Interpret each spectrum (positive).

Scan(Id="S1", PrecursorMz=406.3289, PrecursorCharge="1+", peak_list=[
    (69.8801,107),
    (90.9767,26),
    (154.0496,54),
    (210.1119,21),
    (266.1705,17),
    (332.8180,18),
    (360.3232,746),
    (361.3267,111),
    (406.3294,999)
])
Ion C23H45NNaO3+, likely [M+Na]+ of C23H45NO3; structure open. Another ion of the same compound would help confirm this. tR 8.6 min.
Peaks:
  406.3294 precursor
  360.3232 C22H43NNaO+ loss of CH2O2

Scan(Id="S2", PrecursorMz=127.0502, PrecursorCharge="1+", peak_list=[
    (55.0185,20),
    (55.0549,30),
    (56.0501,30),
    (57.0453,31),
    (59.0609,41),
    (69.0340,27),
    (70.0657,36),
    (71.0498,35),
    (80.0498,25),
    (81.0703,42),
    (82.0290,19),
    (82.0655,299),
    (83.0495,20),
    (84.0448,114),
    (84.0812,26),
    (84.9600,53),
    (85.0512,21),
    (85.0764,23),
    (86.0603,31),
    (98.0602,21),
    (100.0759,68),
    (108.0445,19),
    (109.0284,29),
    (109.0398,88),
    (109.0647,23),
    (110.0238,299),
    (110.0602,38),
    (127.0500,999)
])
Ion C5H7N2O2+, likely [M+H]+ of C5H6N2O2; structure open. tR 8.0 min.
Peaks:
  127.0500 precursor
  110.0238 C5H4NO2+ loss of NH3
  109.0398 C5H5N2O+ loss of H2O
  84.0448 C4H6NO+ loss of HNCO
  82.0290 C4H4NO+ loss of CH3NO
  71.0498 C4H7O+ loss of CN2O
  69.0340 C4H5O+ loss of CH2N2O
  57.0453 C2H5N2+ loss of C3H2O2
  56.0501 C3H6N+ loss of C2HNO2
  55.0549 C4H7+ loss of CN2O2
  55.0185 C3H3O+ loss of C2H4N2O
Chance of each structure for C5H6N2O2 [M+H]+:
  Thymine, Cc1cnc(O)nc1O, p=25%
  6-methyl-1H-pyrimidine-2,4-dione, Cc1cc(=O)[nH]c(=O)[nH]1, p=9%
  something else, p=66%

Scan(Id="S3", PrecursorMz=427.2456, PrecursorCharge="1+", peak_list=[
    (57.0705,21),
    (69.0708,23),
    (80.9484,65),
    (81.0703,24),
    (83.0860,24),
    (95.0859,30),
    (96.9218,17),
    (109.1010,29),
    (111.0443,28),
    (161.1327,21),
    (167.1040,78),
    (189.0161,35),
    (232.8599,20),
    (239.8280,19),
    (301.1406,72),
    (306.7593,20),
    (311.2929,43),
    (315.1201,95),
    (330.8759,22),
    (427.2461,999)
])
Ion C24H36NaO5+, likely [M+Na]+ of C24H36O5; structure open. tR 7.9 min.
Peaks:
  427.2461 precursor
  315.1201 C16H20NaO5+ loss of C8H16
  301.1406 C16H22NaO4+ loss of C8H14O
  189.0161 C8H6NaO4+
  167.1040 C8H16NaO2+
  161.1327 C12H17+
  111.0443 C6H7O2+
  109.1010 C8H13+
  95.0859 C7H11+
  83.0860 C6H11+
  81.0703 C6H9+
  69.0708 C5H9+
  57.0705 C4H9+
Chance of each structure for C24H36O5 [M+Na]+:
  2-O-octanoyl 1-O-octyl benzene-1,2-dicarboxylate, CCCCCCCCOC(=O)c1ccccc1C(=O)OC(=O)CCCCCCC, p=13%
  something else, p=87%

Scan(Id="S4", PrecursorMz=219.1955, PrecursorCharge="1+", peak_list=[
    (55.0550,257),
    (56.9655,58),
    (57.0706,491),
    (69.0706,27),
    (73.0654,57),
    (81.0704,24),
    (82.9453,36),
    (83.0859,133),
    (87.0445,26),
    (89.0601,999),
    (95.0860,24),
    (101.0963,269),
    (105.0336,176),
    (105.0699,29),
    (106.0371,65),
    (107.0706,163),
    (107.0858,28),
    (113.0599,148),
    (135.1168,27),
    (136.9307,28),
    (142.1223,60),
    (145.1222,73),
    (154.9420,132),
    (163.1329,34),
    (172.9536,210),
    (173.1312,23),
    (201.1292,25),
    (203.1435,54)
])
Ion C12H27O3+, likely [M+H]+ of C12H26O3; structure open. tR 6.0 min.
Peaks:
  145.1222 C8H17O2+ loss of C4H10O
  107.0706 C4H11O3+ loss of C8H16
  101.0963 C6H13O+ loss of C6H14O2
  83.0859 C6H11+ loss of C6H16O3
  73.0654 C4H9O+ loss of C8H18O2
  57.0706 C4H9+ loss of C8H18O3
  55.0550 C4H7+ loss of C8H20O3
Chance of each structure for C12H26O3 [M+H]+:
  1-[2-(2-butoxyethoxy)ethoxy]butane, CCCCOCCOCCOCCCC, p=48%
  something else, p=52%

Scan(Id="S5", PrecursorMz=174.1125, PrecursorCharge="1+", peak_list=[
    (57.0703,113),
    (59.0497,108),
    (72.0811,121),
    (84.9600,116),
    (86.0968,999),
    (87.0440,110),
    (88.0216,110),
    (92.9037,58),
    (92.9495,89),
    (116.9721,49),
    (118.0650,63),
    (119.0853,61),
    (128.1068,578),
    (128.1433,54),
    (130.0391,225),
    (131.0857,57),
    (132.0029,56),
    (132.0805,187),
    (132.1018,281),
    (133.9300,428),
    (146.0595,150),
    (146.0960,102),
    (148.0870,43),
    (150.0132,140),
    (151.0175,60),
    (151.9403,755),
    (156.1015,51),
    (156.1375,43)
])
Ion C8H16NO3+, likely [M+H]+ of C8H15NO3; structure open. Class: Carboxylic acids and derivatives. tR 7.4 min.
Peaks:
  156.1015 C8H14NO2+ loss of H2O
  132.1018 C6H14NO2+ loss of C2H2O
  128.1068 C7H14NO+ loss of CH2O2
  87.0440 C4H7O2+ loss of C4H9NO
  86.0968 C5H12N+ loss of C3H4O3
  72.0811 C4H10N+ loss of C4H6O3
  59.0497 C3H7O+ loss of C5H9NO2
  57.0703 C4H9+ loss of C4H7NO3
Chance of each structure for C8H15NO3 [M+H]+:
  N-acetyl-l-leucine, CC(=O)NC(CC(C)C)C(=O)O, p=15%
  N-Acetyl-allo-isoleucine, CCC(C)C(NC(C)=O)C(=O)O, p=5%
  something else, p=80%

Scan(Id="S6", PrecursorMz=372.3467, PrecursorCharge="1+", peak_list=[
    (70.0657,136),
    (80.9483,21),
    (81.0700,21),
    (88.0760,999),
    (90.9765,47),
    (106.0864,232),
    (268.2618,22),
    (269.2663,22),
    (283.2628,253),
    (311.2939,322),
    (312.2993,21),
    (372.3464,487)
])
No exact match. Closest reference: Lauryl diethanolamide, CCCCCCCCCCCC(=O)N(CCO)CCO ([M+H]+ 288.2533), shifted by +84.0939 (+C6H12). So [M+H]+ of C22H45NO3. The scaffold is a hypothesis. tR 7.4 min.
Peaks:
  372.3464 precursor
  311.2939 C20H39O2+ loss of C2H7NO
  106.0864 C4H12NO2+
  88.0760 C4H10NO+
  81.0700 C6H9+
  70.0657 C4H8N+

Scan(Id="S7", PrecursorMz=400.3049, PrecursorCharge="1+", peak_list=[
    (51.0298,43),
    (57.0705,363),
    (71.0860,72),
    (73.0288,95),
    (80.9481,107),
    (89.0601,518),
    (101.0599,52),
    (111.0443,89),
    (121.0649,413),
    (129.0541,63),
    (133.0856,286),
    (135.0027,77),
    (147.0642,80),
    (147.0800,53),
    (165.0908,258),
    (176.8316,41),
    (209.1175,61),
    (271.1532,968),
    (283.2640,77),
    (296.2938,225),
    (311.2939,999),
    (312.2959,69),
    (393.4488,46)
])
Composition C22H42NO5+; not identified further. tR 6.7 min.
Peaks:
  311.2939 C20H39O2+ loss of C2H3NO3
  296.2938 C19H38NO+ loss of C3H4O4
  283.2640 C18H35O2+ loss of C4H7NO3
  271.1532 C14H23O5+ loss of C8H19N
  209.1175 C12H17O3+ loss of C10H25NO2
  165.0908 C10H13O2+
  147.0800 C10H11O+
  129.0541 C6H9O3+
  121.0649 C8H9O+
  111.0443 C6H7O2+
  101.0599 C5H9O2+
  73.0288 C3H5O2+
  71.0860 C5H11+
  57.0705 C4H9+

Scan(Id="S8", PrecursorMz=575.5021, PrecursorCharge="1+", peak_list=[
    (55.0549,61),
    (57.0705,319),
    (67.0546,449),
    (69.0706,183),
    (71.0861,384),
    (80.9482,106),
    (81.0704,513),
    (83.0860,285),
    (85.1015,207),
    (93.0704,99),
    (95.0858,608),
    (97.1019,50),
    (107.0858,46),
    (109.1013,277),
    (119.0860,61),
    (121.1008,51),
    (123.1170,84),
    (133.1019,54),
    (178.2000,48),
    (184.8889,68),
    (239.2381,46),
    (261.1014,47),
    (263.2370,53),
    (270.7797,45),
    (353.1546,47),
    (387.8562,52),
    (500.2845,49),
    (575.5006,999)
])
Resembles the [M+H-H2O]+ spectrum of DG 34:1 (m/z 577.5190); the precursor differs by -H2. That gives C37H67O4+. The link is tentative. tR 8.5 min.
Peaks:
  575.5006 precursor
  263.2370 C18H31O+
  239.2381 C16H31O+
  133.1019 C10H13+
  123.1170 C9H15+
  121.1008 C9H13+
  119.0860 C9H11+
  109.1013 C8H13+
  107.0858 C8H11+
  97.1019 C7H13+
  95.0858 C7H11+
  93.0704 C7H9+
  85.1015 C6H13+
  83.0860 C6H11+
  81.0704 C6H9+
  71.0861 C5H11+
  69.0706 C5H9+
  67.0546 C5H7+
  57.0705 C4H9+
  55.0549 C4H7+

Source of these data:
Mass spectrometer: Q Exactive
Run type: standard
Method: C18 positive ESI Q Exactive Plus
Title: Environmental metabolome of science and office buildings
